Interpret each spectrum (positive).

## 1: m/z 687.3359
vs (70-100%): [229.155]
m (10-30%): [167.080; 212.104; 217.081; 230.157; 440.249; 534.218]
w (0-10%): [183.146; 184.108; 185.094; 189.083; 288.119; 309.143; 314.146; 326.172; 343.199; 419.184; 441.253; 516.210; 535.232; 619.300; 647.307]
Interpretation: Formula only (level 4): C37H41F3N8O2, [M+H]+. Retention 281 s.
Annotated peaks: 647.307 = C34H38F3N8O2+ (C3H4 lost) | 229.155 = C9H18FN6+ | 184.108 = C8H14N3O2+

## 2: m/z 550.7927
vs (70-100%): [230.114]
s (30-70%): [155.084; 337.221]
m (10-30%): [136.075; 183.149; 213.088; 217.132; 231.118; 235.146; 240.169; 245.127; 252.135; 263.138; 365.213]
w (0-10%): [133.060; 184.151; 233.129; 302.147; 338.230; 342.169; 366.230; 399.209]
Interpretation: No annotation. Retention 282 s.

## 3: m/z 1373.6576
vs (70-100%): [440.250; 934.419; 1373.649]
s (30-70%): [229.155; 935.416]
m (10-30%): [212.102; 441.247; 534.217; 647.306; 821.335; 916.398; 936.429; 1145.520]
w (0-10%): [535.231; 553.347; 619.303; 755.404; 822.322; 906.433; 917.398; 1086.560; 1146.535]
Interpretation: Unknown. Retention 283 s.

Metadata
Organism or sample type: Staphylococcus aureus
Instrument: impact
Medium: RPMI + 10% LB
Method: positive polarity, MS2
Strain: D712
Time: 3.75 h
Title: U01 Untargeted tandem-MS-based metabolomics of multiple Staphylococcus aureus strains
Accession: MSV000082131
